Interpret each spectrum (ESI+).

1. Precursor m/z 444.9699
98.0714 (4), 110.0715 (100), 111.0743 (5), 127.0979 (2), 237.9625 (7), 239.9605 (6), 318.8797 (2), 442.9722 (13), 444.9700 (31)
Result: No annotation. It comes off at 6.6 min.

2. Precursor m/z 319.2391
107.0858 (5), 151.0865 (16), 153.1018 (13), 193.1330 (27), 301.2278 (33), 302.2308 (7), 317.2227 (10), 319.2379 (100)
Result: Ion formula C19H31N2O2+; adduct and structure open. It comes off at 5.7 min.
Fragment ions: 107.0858 C8H11+ | 151.0865 C8H11N2O+ | 153.1018 C8H13N2O+ | 193.1330 C11H17N2O+ | 301.2278 C19H29N2O+ loss of H2O | 319.2379 precursor

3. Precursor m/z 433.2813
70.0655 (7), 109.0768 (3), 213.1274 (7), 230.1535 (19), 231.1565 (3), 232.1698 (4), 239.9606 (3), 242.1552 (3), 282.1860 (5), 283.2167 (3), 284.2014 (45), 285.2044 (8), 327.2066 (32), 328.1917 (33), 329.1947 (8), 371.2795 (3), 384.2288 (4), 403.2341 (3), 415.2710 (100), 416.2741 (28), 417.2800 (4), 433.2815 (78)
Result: Likely formula C23H36N4O4 ([M+H]+, ion C23H37N4O4+). It comes off at 6.6 min.
Chance of each structure for C23H36N4O4 [M+H]+: 0.42 CNCC1C=CN(C(=N)NC)CC12C1CCC(C)C23CC(O)(COC)C(C(=O)O)=C3C1 | 0.05 CNCCNC(=N)N1C=CCC2(C1)C1CCC(C)C23CC(O)(COC)C(C(=O)O)=C3C1 | 0.53 none of these
Fragment ions: 70.0655 C4H8N+ | 213.1274 C15H17O+ | 230.1535 C15H20NO+ | 232.1698 C15H22NO+ | 282.1860 C19H24NO+ | 284.2014 C19H26NO+ | 327.2066 C20H27N2O2+ | 328.1917 C20H26NO3+ | 384.2288 C22H30N3O3+ loss of CH7NO | 415.2710 C23H35N4O3+ loss of H2O | 433.2815 precursor

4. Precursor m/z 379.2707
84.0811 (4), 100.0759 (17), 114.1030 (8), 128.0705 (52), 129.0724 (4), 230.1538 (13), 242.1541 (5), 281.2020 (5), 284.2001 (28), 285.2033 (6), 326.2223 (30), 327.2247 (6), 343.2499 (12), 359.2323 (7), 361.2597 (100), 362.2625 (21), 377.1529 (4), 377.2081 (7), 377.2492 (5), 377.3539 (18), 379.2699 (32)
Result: Ion formula probably C20H35N4O3+. It comes off at 6.5 min.
Fragment ions: 84.0811 C5H10N+ | 100.0759 C5H10NO+ | 114.1030 C5H12N3+ | 128.0705 C6H10NO2+ | 230.1538 C15H20NO+ | 281.2020 C19H25N2+ loss of CH10N2O3 | 284.2001 C19H26NO+ loss of CH9N3O2 | 326.2223 C20H28N3O+ loss of 2 H2O + NH3 | 343.2499 C20H31N4O+ loss of 2 H2O | 361.2597 C20H33N4O2+ loss of H2O | 379.2699 precursor

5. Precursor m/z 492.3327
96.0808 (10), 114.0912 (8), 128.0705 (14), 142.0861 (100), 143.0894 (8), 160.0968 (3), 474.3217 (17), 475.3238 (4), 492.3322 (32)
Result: Ion formula probably C28H46NO6+. It comes off at 7.3 min.
Fragment ions: 96.0808 C6H10N+ | 114.0912 C6H12NO+ | 128.0705 C6H10NO2+ | 142.0861 C7H12NO2+ | 474.3217 C28H44NO5+ loss of H2O | 492.3322 precursor

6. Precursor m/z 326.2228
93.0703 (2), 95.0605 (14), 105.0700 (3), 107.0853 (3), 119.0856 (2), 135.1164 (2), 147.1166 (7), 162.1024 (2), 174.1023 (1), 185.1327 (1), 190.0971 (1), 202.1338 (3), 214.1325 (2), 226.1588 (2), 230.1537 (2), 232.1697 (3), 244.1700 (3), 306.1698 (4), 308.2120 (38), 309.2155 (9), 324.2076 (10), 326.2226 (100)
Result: Ion formula probably C20H28N3O+. It comes off at 6.9 min.
Fragment ions: 93.0703 C7H9+ | 95.0605 C5H7N2+ | 105.0700 C8H9+ | 107.0853 C8H11+ | 119.0856 C9H11+ | 135.1164 C10H15+ | 147.1166 C11H15+ | 162.1024 C9H12N3+ | 202.1338 C12H16N3+ | 226.1588 C16H20N+ | 230.1537 C15H20NO+ loss of C5H8N2 | 232.1697 C15H22NO+ loss of C5H6N2 | 244.1700 C16H22NO+ loss of C4H6N2 | 308.2120 C20H26N3+ loss of H2O | 326.2226 precursor

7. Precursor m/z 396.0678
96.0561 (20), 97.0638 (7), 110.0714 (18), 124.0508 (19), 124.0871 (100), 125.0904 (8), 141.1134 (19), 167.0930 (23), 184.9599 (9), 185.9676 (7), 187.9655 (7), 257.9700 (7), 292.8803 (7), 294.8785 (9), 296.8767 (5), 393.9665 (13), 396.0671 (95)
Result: Likely formula C15H18BrN5O3 ([M+H]+, ion C15H19BrN5O3+). It comes off at 5.3 min.
Chance of each structure for C15H18BrN5O3 [M+H]+: 0.22 N=c1[nH]cc(CCCNC(=O)C(Cc2ccc(O)c(Br)c2)=NO)[nH]1 (in silico) | 0.78 none of these
Fragment ions: 96.0561 C4H6N3+ | 110.0714 C5H8N3+ | 124.0508 C5H6N3O+ | 124.0871 C6H10N3+ | 141.1134 C6H13N4+ | 167.0930 C7H11N4O+ | 184.9599 C7H6BrO+ | 396.0671 precursor

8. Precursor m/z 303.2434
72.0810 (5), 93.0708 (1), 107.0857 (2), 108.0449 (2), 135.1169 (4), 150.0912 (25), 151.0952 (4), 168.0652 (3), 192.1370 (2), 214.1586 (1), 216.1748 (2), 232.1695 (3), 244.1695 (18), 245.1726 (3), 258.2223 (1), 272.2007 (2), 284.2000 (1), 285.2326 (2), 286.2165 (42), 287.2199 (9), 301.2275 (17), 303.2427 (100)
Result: Likely formula C19H30N2O ([M+H]+, ion C19H31N2O+). It comes off at 6.8 min.
Fragment ions: 72.0810 C4H10N+ | 107.0857 C8H11+ | 108.0449 C6H6NO+ | 135.1169 C10H15+ | 150.0912 C9H12NO+ | 216.1748 C15H22N+ loss of C4H9NO | 232.1695 C15H22NO+ loss of C4H9N | 244.1695 C16H22NO+ loss of C3H9N | 272.2007 C18H26NO+ loss of CH5N | 285.2326 C19H29N2+ loss of H2O | 286.2165 C19H28NO+ loss of NH3 | 303.2427 precursor

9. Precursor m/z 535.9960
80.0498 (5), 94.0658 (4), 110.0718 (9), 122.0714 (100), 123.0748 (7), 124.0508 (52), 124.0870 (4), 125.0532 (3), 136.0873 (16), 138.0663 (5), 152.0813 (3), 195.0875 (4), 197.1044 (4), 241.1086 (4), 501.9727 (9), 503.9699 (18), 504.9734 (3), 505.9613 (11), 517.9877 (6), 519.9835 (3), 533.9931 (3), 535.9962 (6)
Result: Level 4: C18H11BrFN7O7 | [M+H]+. It comes off at 5.6 min.
Fragment ions: 501.9727 C17H9BrN7O7+ loss of CH3F | 503.9699 C17H8BrFN7O6+ loss of CH4O | 505.9613 C17H8BrFN6O7+•

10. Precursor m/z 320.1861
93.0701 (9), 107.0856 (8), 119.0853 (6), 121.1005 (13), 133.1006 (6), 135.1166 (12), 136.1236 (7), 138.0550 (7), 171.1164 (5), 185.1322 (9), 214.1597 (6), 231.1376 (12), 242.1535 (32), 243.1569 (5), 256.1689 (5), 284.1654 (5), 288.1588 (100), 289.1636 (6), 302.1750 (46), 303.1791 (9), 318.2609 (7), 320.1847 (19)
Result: Likely formula C18H25NO4 ([M+H]+, ion C18H26NO4+). It comes off at 7.5 min.
Fragment ions: 93.0701 C7H9+ | 107.0856 C8H11+ | 119.0853 C9H11+ | 121.1005 C9H13+ | 133.1006 C10H13+ | 135.1166 C10H15+ | 138.0550 C7H8NO2+ | 171.1164 C13H15+ | 185.1322 C14H17+ | 214.1597 C15H20N+ | 231.1376 C15H19O2+ loss of C3H7NO2 | 242.1535 C16H20NO+ loss of C2H6O3 | 256.1689 C17H22NO+ loss of CH2O2 + H2O | 284.1654 C18H22NO2+ loss of 2 H2O | 288.1588 C17H22NO3+ loss of CH4O | 302.1750 C18H24NO3+ loss of H2O | 320.1847 precursor

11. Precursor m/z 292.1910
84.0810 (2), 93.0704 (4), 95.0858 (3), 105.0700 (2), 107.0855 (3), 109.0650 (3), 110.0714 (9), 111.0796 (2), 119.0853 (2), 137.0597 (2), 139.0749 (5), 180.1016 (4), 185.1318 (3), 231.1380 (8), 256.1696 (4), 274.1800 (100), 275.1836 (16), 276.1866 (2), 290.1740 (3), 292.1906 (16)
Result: Likely formula C17H25NO3 ([M+H]+, ion C17H26NO3+). It comes off at 7.2 min.
Fragment ions: 93.0704 C7H9+ | 139.0749 C8H11O2+ | 180.1016 C10H14NO2+ | 231.1380 C15H19O2+ loss of C2H7NO | 256.1696 C17H22NO+ loss of 2 H2O | 274.1800 C17H24NO2+ loss of H2O | 292.1906 precursor

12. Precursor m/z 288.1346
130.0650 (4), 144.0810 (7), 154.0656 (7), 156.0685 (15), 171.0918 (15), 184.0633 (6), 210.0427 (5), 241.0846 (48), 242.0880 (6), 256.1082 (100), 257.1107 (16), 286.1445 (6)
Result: Precursor ion composition C15H18N3O3+; no structure assigned. It comes off at 6.1 min.
Fragment ions: 130.0650 C9H8N+ | 144.0810 C10H10N+ | 154.0656 C11H8N+ | 156.0685 C10H8N2+• | 171.0918 C11H11N2+ | 241.0846 C13H11N3O2+• | 256.1082 C14H14N3O2+ loss of CH4O

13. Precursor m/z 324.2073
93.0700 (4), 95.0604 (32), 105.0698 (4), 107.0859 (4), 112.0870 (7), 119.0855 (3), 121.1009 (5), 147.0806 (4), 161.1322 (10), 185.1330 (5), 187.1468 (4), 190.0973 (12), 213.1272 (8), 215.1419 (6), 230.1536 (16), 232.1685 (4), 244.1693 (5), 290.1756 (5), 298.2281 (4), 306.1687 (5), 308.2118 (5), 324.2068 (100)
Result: Ion formula C20H26N3O+; adduct and structure open. It comes off at 7.2 min.
Fragment ions: 93.0700 C7H9+ | 95.0604 C5H7N2+ | 105.0698 C8H9+ | 107.0859 C8H11+ | 112.0870 C5H10N3+ | 119.0855 C9H11+ | 121.1009 C9H13+ | 147.0806 C10H11O+ | 161.1322 C12H17+ | 185.1330 C14H17+ | 190.0973 C10H12N3O+ | 213.1272 C15H17O+ | 215.1419 C13H17N3+• | 230.1536 C15H20NO+ loss of C5H6N2 | 244.1693 C16H22NO+ loss of C4H4N2 | 324.2068 precursor

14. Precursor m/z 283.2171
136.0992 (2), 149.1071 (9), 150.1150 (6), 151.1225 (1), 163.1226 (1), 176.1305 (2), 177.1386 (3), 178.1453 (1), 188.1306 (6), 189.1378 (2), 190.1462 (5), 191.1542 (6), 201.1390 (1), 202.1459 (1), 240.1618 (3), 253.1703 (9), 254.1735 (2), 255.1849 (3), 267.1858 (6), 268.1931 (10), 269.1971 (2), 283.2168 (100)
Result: Ion formula C19H27N2+; adduct and structure open. It comes off at 7.3 min.
Fragment ions: 136.0992 C8H12N2+• | 149.1071 C9H13N2+ | 150.1150 C9H14N2+• | 151.1225 C9H15N2+ | 163.1226 C10H15N2+ | 176.1305 C11H16N2+• | 177.1386 C11H17N2+ | 188.1306 C12H16N2+• | 189.1378 C12H17N2+ loss of C7H10 | 190.1462 C12H18N2+• | 191.1542 C12H19N2+ loss of C7H8 | 201.1390 C13H17N2+ loss of C6H10 | 202.1459 C13H18N2+• | 240.1618 C16H20N2+• | 253.1703 C17H21N2+ loss of C2H6 | 255.1849 C17H23N2+ loss of C2H4 | 267.1858 C18H23N2+ loss of CH4 | 268.1931 C18H24N2+• | 283.2168 precursor

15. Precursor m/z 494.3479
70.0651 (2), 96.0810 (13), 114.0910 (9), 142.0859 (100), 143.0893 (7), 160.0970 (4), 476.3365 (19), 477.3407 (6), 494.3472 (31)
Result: Likely formula C28H47NO6 ([M+H]+, ion C28H48NO6+). It comes off at 7.5 min.
Fragment ions: 96.0810 C6H10N+ | 114.0910 C6H12NO+ | 142.0859 C7H12NO2+ | 160.0970 C7H14NO3+ | 476.3365 C28H46NO5+ loss of H2O | 494.3472 precursor

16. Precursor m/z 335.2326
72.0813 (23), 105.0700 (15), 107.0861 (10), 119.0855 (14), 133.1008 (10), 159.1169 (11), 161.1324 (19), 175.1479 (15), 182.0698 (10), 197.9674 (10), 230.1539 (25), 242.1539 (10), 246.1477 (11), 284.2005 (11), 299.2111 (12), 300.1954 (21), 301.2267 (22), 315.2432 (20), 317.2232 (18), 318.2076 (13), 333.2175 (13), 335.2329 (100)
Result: Ion formula probably C19H31N2O3+. It comes off at 6.7 min.
Fragment ions: 72.0813 C4H10N+ | 105.0700 C8H9+ | 107.0861 C8H11+ | 119.0855 C9H11+ | 133.1008 C10H13+ | 159.1169 C12H15+ | 161.1324 C12H17+ | 175.1479 C13H19+ | 230.1539 C15H20NO+ | 242.1539 C16H20NO+ loss of C3H11NO2 | 299.2111 C19H27N2O+ loss of 2 H2O | 300.1954 C19H26NO2+ loss of H2O + NH3 | 317.2232 C19H29N2O2+ loss of H2O | 335.2329 precursor

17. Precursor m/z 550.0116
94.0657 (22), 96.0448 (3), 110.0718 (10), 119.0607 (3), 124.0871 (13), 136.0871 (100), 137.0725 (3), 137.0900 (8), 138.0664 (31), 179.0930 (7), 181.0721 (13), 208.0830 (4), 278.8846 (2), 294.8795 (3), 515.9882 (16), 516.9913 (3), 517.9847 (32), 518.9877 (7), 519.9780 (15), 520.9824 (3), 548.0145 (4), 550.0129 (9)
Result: Formula C19H13BrFN7O7 ([M+H]+), rings plus double bonds: 16. No structure assigned. It comes off at 6.0 min.
Fragment ions: 515.9882 C18H11BrN7O7+ loss of CH3F | 517.9847 C18H10BrFN7O6+ loss of CH4O | 519.9780 C18H10BrFN6O7+• | 550.0129 precursor

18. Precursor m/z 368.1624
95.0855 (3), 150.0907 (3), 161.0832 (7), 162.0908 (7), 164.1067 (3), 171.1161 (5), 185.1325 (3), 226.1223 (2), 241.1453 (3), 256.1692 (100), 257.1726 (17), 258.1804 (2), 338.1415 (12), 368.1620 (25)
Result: Unknown. It comes off at 6.8 min.

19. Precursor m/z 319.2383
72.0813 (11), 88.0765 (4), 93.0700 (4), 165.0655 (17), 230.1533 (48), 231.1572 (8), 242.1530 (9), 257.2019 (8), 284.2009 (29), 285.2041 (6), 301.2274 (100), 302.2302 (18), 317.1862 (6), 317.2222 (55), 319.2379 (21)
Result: Ion formula C19H31N2O2+; adduct and structure open. It comes off at 6.2 min.
Fragment ions: 72.0813 C4H10N+ | 165.0655 C8H9N2O2+ | 230.1533 C15H20NO+ loss of C4H11NO | 242.1530 C16H20NO+ loss of C3H11NO | 257.2019 C17H25N2+ loss of C2H6O2 | 284.2009 C19H26NO+ loss of H2O + NH3 | 301.2274 C19H29N2O+ loss of H2O | 319.2379 precursor

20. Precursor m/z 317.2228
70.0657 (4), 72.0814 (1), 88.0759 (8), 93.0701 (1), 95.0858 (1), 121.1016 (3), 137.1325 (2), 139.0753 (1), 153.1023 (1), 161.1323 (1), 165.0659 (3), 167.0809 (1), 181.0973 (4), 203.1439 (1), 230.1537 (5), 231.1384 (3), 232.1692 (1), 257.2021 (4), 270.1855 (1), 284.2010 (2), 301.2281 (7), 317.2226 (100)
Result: Ion formula C19H29N2O2+; adduct and structure open. It comes off at 6.3 min.
Fragment ions: 70.0657 C4H8N+ | 72.0814 C4H10N+ | 88.0759 C4H10NO+ | 93.0701 C7H9+ | 95.0858 C7H11+ | 121.1016 C9H13+ | 137.1325 C10H17+ | 139.0753 C8H11O2+ | 153.1023 C8H13N2O+ | 161.1323 C12H17+ | 165.0659 C8H9N2O2+ | 167.0809 C8H11N2O2+ | 181.0973 C9H13N2O2+ | 203.1439 C14H19O+ | 230.1537 C15H20NO+ loss of C4H9NO | 231.1384 C15H19O2+ loss of C4H10N2 | 232.1692 C15H22NO+ loss of C4H7NO | 257.2021 C17H25N2+ loss of C2H4O2 | 270.1855 C18H24NO+ loss of CH5NO | 317.2226 precursor

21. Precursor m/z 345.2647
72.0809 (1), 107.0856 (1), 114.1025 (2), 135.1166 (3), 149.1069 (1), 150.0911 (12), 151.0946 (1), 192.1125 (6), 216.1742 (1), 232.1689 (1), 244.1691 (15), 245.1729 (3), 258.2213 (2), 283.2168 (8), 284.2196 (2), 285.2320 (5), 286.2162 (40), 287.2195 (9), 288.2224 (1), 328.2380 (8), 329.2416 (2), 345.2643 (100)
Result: Likely formula C20H32N4O ([M+H]+, ion C20H33N4O+). It comes off at 7.5 min.
Fragment ions: 114.1025 C5H12N3+ | 135.1166 C10H15+ | 150.0911 C9H12NO+ | 192.1125 C10H14N3O+ | 244.1691 C16H22NO+ | 258.2213 C18H28N+ loss of C2H5N3O | 283.2168 C19H27N2+ loss of CH6N2O | 285.2320 C19H29N2+ loss of CH4N2O | 286.2162 C19H28NO+ loss of CH5N3 | 328.2380 C20H30N3O+ loss of NH3 | 345.2643 precursor

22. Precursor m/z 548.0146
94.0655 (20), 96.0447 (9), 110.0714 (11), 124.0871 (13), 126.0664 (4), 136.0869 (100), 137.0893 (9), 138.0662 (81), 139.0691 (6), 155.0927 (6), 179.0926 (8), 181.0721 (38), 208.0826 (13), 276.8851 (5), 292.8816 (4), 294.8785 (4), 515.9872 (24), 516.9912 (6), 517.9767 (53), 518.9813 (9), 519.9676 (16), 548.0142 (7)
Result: Likely formula C18H23Br2N5O5 ([M+H]+, ion C18H24Br2N5O5+). It comes off at 5.9 min.
Fragment ions: 94.0655 C6H8N+ | 96.0447 C5H6NO+ | 110.0714 C5H8N3+ | 124.0871 C6H10N3+ | 136.0869 C7H10N3+ | 138.0662 C6H8N3O+ | 155.0927 C6H11N4O+ | 179.0926 C8H11N4O+ | 181.0721 C7H9N4O2+ | 208.0826 C8H10N5O2+ | 515.9872 C17H20Br2N5O4+ loss of CH4O | 548.0142 precursor

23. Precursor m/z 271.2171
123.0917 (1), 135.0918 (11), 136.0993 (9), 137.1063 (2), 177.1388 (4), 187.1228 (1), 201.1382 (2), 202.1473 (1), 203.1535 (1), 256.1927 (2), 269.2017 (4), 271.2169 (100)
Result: Likely formula C18H26N2 ([M+H]+, ion C18H27N2+). It comes off at 7.1 min.
Fragment ions: 123.0917 C7H11N2+ | 135.0918 C8H11N2+ | 136.0993 C8H12N2+• | 137.1063 C8H13N2+ | 177.1388 C11H17N2+ loss of C7H10 | 187.1228 C12H15N2+ loss of C6H12 | 201.1382 C13H17N2+ loss of C5H10 | 202.1473 C13H18N2+• | 203.1535 C13H19N2+ loss of C5H8 | 256.1927 C17H24N2+• | 271.2169 precursor

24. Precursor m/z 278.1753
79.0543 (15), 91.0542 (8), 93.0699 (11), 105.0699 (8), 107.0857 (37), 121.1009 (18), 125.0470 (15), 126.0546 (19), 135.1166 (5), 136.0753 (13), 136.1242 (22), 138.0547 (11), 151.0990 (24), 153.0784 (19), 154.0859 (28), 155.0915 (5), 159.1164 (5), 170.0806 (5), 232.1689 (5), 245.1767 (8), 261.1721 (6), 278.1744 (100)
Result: Likely formula C16H23NO3 ([M+H]+, ion C16H24NO3+). It comes off at 7.0 min.
Fragment ions: 79.0543 C6H7+ | 91.0542 C7H7+ | 93.0699 C7H9+ | 105.0699 C8H9+ | 107.0857 C8H11+ | 121.1009 C9H13+ | 125.0470 C6H7NO2+• | 126.0546 C6H8NO2+ | 135.1166 C10H15+ | 136.0753 C8H10NO+ | 138.0547 C7H8NO2+ | 151.0990 C9H13NO+• | 153.0784 C8H11NO2+• | 154.0859 C8H12NO2+ | 159.1164 C12H15+ | 170.0806 C8H12NO3+ | 232.1689 C15H22NO+ loss of CH2O2 | 261.1721 C16H23NO2+• | 278.1744 precursor

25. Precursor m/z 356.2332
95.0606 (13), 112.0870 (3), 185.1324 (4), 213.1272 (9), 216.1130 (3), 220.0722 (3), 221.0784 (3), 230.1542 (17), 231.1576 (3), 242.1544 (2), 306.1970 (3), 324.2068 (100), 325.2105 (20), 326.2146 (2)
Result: Likely formula C21H29N3O2 ([M+H]+, ion C21H30N3O2+). It comes off at 7.1 min.
Fragment ions: 95.0606 C5H7N2+ | 213.1272 C15H17O+ | 230.1542 C15H20NO+ | 324.2068 C20H26N3O+ loss of CH4O

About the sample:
Organism or sample type: Verongula (sponge)
Run details: extract: dichloromethane-methanol (1:1); method: C18 reversed phase, positive ESI, Bruker ImpactII Qq-TOF; material: frozen sponge tissue
Study: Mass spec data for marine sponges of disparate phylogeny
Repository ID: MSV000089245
